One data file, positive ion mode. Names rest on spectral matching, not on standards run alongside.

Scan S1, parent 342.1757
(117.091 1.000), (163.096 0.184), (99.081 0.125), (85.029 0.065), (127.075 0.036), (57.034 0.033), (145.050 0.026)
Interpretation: Likely formula C13H24O9 ([M+NH4]+, ion C13H28NO9+).
Peak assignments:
163.096: C7H15O4+
117.091: C6H13O2+
99.081: C6H11O+
85.029: C4H5O2+

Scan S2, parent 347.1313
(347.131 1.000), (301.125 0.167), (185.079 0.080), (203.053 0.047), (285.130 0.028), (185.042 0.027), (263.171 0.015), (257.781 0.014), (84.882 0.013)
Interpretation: Likely formula C13H24O9 ([M+Na]+, ion C13H24NaO9+).
Peak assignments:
347.131: C13H24NaO9+ (precursor)
301.125: C12H22NaO7+ loss of CH2O2
203.053: C6H12NaO6+
185.079: C7H14NaO4+
185.042: C6H10NaO5+
Chance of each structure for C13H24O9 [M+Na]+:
O=C(O)C(O)CCCCCOC1OC(CO)C(O)C(O)C1O (in silico): 11%
not listed: 89%

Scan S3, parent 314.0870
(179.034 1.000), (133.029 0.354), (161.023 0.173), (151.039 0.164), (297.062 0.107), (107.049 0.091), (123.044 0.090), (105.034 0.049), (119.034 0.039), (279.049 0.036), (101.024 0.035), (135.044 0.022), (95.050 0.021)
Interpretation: Ion formula C13H16NO8+; adduct and structure open.
Peak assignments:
297.062: C13H13O8+ loss of NH3
179.034: C9H7O4+
161.023: C9H5O3+
151.039: C8H7O3+
133.029: C8H5O2+
123.044: C7H7O2+
107.049: C7H7O+
105.034: C7H5O+

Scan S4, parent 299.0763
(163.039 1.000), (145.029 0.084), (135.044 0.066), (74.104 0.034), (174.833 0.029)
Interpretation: Likely formula C13H14O8 ([M+H]+, ion C13H15O8+).
Peak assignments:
163.039: C9H7O3+
145.029: C9H5O2+
135.044: C8H7O2+

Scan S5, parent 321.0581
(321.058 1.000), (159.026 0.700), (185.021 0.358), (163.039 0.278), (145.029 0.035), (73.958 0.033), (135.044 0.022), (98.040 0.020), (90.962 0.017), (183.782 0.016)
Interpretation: Likely formula C13H14O8 ([M+Na]+, ion C13H14NaO8+).
Peak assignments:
321.058: C13H14NaO8+ (precursor)
185.021: C9H6NaO3+
163.039: C9H7O3+
159.026: C4H8NaO5+
145.029: C9H5O2+
Chance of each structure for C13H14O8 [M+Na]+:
O=C(C=Cc1ccc(O)c(O)c1)OC(C(=O)O)C(O)CO: 11%
O=C(C=Cc1ccc(O)c(O)c1)OCC(O)C(O)C(=O)O: 8%
not listed: 81%

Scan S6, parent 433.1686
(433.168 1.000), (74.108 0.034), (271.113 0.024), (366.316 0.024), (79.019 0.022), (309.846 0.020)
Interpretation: No confident match or formula.

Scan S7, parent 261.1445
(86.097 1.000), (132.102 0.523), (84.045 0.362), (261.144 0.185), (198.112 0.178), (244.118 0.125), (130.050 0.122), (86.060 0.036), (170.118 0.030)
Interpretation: Neutral formula C11H20N2O5 ([M+H]+); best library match gamma-Glutamylleucine, SMILES CC(C)CC(NC(=O)CCC(N)C(=O)O)C(=O)O. No standard was run, so an isomer is possible. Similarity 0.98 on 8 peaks.
Peak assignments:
261.144: C11H21N2O5+ (precursor)
244.118: C11H18NO5+ loss of NH3
198.112: C10H16NO3+ loss of CH5NO2
170.118: C9H16NO2+ loss of C2H5NO3
132.102: C6H14NO2+
130.050: C5H8NO3+
86.097: C5H12N+
86.060: C4H8NO+
84.045: C4H6NO+

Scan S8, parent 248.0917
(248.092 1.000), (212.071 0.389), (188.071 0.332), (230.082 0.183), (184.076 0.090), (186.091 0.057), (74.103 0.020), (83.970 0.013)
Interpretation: Likely formula C13H13NO4 ([M+H]+, ion C13H14NO4+).
Peak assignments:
248.092: C13H14NO4+ (precursor)
230.082: C13H12NO3+ loss of H2O
212.071: C13H10NO2+ loss of 2 H2O
188.071: C11H10NO2+ loss of C2H4O2
186.091: C12H12NO+ loss of CH2O3
184.076: C12H10NO+ loss of CH2O2 + H2O

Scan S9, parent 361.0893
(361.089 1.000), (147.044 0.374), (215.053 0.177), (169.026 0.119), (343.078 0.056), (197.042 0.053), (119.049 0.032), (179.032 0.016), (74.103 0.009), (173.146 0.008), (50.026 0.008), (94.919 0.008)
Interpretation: 1,3,4-trihydroxy-5-[(E)-3-(4-hydroxyphenyl)prop-2-enoyl]oxycyclohexane-1-carboxylic acid, C16H18O8, [M+Na]+, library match (level 2). SMILES O=C(C=Cc1ccc(O)cc1)OC1CC(O)(C(=O)O)CC(O)C1O. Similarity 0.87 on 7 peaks.
Peak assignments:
361.089: C16H18NaO8+ (precursor)
215.053: C7H12NaO6+
197.042: C7H10NaO5+
179.032: C7H8NaO4+
169.026: C9H6NaO2+
147.044: C9H7O2+ coumaroyl acylium
119.049: C8H7O+ from *C=Cc1ccc(O)cc1

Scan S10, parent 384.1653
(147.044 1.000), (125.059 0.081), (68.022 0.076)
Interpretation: Ion formula C18H26NO8+; adduct and structure open.
Peak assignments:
147.044: C9H7O2+
125.059: C7H9O2+

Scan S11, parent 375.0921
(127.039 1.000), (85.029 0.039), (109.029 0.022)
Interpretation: Ion formula C15H19O11+; adduct and structure open.
Peak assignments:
127.039: C6H7O3+

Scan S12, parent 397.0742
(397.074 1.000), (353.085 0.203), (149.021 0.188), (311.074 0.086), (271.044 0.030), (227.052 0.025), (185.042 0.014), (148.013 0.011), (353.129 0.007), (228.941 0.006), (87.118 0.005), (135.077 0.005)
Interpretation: Likely formula C15H18O11 ([M+Na]+, ion C15H18NaO11+). Class: Organooxygen compounds.
Peak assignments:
397.074: C15H18NaO11+ (precursor)
353.085: C14H18NaO9+ loss of CO2
311.074: C12H16NaO8+ loss of C3H2O3
271.044: C9H12NaO8+
227.052: C8H12NaO6+
185.042: C6H10NaO5+
149.021: C6H6NaO3+
Chance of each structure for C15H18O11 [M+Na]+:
Cc1occc(=O)c1OC1OC(COC(=O)CC(=O)O)C(O)C(O)C1O (in silico): 17%
Cc1cc(OC2OC(COC(=O)CC(=O)O)C(O)C(O)C2O)cc(=O)o1 (in silico): 3%
not listed: 80%

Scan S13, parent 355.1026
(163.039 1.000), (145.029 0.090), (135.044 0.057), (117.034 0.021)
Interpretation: Ion formula C16H19O9+; adduct and structure open. Class: Cinnamic acids and derivatives.
Peak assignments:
163.039: C9H7O3+
145.029: C9H5O2+
135.044: C8H7O2+

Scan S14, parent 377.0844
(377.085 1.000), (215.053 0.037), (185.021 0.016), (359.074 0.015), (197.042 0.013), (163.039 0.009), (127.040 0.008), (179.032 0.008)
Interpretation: Neutral formula C16H18O9 ([M+Na]+); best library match Chlorogenic Acid, SMILES O=C(C=Cc1ccc(O)c(O)c1)OC1CC(O)(C(=O)O)CC(O)C1O. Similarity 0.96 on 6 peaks.
Peak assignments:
377.085: C16H18NaO9+ (precursor)
359.074: C16H16NaO8+ loss of H2O
215.053: C7H12NaO6+
197.042: C7H10NaO5+
185.021: C9H6NaO3+
179.032: C7H8NaO4+
163.039: C9H7O3+ caffeoyl acylium

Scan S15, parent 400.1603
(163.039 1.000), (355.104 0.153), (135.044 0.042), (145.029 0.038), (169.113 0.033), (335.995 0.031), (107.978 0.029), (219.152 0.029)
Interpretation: Ion formula C18H26NO9+; adduct and structure open.
Peak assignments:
355.104: C16H19O9+ loss of C2H7N
163.039: C9H7O3+
135.044: C8H7O2+

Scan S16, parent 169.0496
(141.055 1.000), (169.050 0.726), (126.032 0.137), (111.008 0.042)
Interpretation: Likely formula C8H8O4 ([M+H]+, ion C8H9O4+).
Peak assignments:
169.050: C8H9O4+ (precursor)
141.055: C7H9O3+ loss of CO
126.032: C6H6O3+•
111.008: C5H3O3+ loss of C3H6O
Chance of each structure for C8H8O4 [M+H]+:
3-methoxy-6-methylcyclohex-5-ene-1,2,4-trione, COC1C(=O)C=C(C)C(=O)C1=O: 12%
1-(3-acetyl-1,4-dioxin-2-yl)ethanone, CC(=O)C1=C(C(C)=O)OC=CO1: 5%
not listed: 83%

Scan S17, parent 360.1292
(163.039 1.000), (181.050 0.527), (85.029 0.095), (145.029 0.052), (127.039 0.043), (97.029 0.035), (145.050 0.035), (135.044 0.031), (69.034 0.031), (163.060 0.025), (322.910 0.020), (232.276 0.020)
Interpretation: Ion formula C15H22NO9+; adduct and structure open. Class: Organooxygen compounds.
Peak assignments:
181.050: C9H9O4+
163.039: C9H7O3+
145.029: C9H5O2+
127.039: C6H7O3+
85.029: C4H5O2+

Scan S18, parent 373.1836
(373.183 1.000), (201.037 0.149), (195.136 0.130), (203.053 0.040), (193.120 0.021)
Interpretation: Likely formula C16H30O8 ([M+Na]+, ion C16H30NaO8+). Class: Fatty Acyls.
Peak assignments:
373.183: C16H30NaO8+ (precursor)
203.053: C6H12NaO6+
201.037: C6H10NaO6+
195.136: C10H20NaO2+
193.120: C10H18NaO2+

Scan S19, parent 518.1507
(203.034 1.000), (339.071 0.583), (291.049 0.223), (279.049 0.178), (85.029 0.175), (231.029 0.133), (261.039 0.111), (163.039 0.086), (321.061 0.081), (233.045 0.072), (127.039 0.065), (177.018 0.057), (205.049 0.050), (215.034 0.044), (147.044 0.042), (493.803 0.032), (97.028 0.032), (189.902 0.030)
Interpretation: Likely formula C21H24O14 ([M+NH4]+, ion C21H28NO14+).
Peak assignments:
321.061: C15H13O8+
261.039: C13H9O6+
233.045: C12H9O5+
231.029: C12H7O5+
215.034: C12H7O4+
203.034: C11H7O4+
177.018: C9H5O4+
163.039: C9H7O3+
147.044: C9H7O2+
127.039: C6H7O3+
85.029: C4H5O2+

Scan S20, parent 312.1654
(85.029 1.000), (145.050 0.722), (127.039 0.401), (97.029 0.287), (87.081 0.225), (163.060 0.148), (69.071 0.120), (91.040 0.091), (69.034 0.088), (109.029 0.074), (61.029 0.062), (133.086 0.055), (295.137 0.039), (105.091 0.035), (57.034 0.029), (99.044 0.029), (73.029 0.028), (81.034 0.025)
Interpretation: Likely formula C12H22O8 ([M+NH4]+, ion C12H26NO8+).
Peak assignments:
163.060: C6H11O5+
145.050: C6H9O4+
133.086: C6H13O3+
127.039: C6H7O3+
109.029: C6H5O2+
97.029: C5H5O2+
91.040: C3H7O3+
87.081: C5H11O+
85.029: C4H5O2+
69.071: C5H9+
69.034: C4H5O+
61.029: C2H5O2+

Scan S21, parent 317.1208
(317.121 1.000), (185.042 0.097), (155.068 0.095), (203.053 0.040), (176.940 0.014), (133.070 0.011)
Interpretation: Likely formula C12H22O8 ([M+Na]+, ion C12H22NaO8+).
Peak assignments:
317.121: C12H22NaO8+ (precursor)
203.053: C6H12NaO6+
185.042: C6H10NaO5+
155.068: C6H12NaO3+

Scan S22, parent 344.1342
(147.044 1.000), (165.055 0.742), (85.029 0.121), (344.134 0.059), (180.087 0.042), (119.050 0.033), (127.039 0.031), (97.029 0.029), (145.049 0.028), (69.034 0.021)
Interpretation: Likely formula C15H18O8 ([M+NH4]+, ion C15H22NO8+).
Peak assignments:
344.134: C15H22NO8+ (precursor)
180.087: C6H14NO5+
165.055: C9H9O3+
147.044: C9H7O2+
85.029: C4H5O2+
Chance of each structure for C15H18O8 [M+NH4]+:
O=C(O)C=Cc1ccc(OC2OC(CO)C(O)C(O)C2O)cc1: 30%
Coumaroyl Hexoside, O=C(C=Cc1ccc(O)cc1)OC1OC(CO)C(O)C(O)C1O: 8%
O=C(O)C=Cc1ccccc1OC1OC(CO)C(O)C(O)C1O: 5%
not listed: 57%

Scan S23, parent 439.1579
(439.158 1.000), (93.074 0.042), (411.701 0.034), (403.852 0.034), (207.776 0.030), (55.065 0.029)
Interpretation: Unassigned.

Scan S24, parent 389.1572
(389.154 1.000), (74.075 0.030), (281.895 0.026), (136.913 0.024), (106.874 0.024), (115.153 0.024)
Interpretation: No annotation.

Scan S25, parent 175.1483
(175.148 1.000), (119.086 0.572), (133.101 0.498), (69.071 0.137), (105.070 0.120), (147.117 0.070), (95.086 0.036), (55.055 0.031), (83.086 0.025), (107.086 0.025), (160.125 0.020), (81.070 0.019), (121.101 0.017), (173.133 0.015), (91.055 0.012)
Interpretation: Ion formula C13H19+; adduct and structure open.
Peak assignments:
175.148: C13H19+ (precursor)
147.117: C11H15+ loss of C2H4
133.101: C10H13+ loss of C3H6
119.086: C9H11+ loss of C4H8
107.086: C8H11+ loss of C5H8
105.070: C8H9+ loss of C5H10
95.086: C7H11+ loss of C6H8
83.086: C6H11+ loss of C7H8
69.071: C5H9+
55.055: C4H7+
Chance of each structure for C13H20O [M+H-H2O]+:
2,5,5-trimethyl-1,3,6,7-tetrahydronaphthalen-2-ol, CC1(O)CC=C2C(=CCCC2(C)C)C1: 12%
CC1=CC2=CC(O)CC(C)(C)C2CC1 (in silico): 3%
not listed: 85%

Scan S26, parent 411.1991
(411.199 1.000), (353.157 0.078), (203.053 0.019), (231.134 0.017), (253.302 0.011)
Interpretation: Likely formula C19H32O8 ([M+Na]+, ion C19H32NaO8+).
Peak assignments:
411.199: C19H32NaO8+ (precursor)
353.157: C16H26NaO7+ loss of C3H6O
203.053: C6H12NaO6+
Chance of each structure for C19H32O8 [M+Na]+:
CC(=O)CC(O)C1=C(C)CC(OC2OC(CO)C(O)C(O)C2O)CC1(C)C (in silico): 6%
CC(=O)CCC1=C(C)C(OC2OC(CO)C(O)C(O)C2O)C(O)CC1(C)C: 3%
Rehmaionoside C, CC(=O)C=CC1(O)C(C)(C)CCCC1(C)OC1OC(CO)C(O)C(O)C1O: 3%
not listed: 88%

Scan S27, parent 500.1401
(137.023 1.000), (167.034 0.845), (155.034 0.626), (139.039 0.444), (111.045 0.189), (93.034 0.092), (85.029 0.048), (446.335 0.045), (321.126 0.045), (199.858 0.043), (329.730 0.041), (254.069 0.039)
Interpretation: Likely formula C21H22O13 ([M+NH4]+, ion C21H26NO13+).
Peak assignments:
167.034: C8H7O4+
155.034: C7H7O4+
139.039: C7H7O3+
137.023: C7H5O3+
111.045: C6H7O2+
93.034: C6H5O+
85.029: C4H5O2+
Chance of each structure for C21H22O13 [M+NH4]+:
O=C(O)Cc1c(O)cc(OC2OC(CO)C(O)C(O)C2O)cc1OC(=O)c1ccc(O)c(O)c1: 15%
O=C(O)Cc1c(O)cc(O)cc1OC1OC(COC(=O)c2ccc(O)c(O)c2)C(O)C(O)C1O (in silico): 4%
not listed: 81%

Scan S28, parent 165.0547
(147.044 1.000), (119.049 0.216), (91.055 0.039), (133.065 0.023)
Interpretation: Ion formula C9H9O3+; adduct and structure open. Class: Cinnamic acids and derivatives.
Peak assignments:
147.044: C9H7O2+ loss of H2O
119.049: C8H7O+ loss of CH2O2

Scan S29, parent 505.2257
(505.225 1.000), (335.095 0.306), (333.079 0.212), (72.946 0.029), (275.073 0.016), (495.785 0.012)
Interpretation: Likely formula C21H38O12 ([M+Na]+, ion C21H38NaO12+).
Peak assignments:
505.225: C21H38NaO12+ (precursor)
335.095: C11H20NaO10+
333.079: C11H18NaO10+
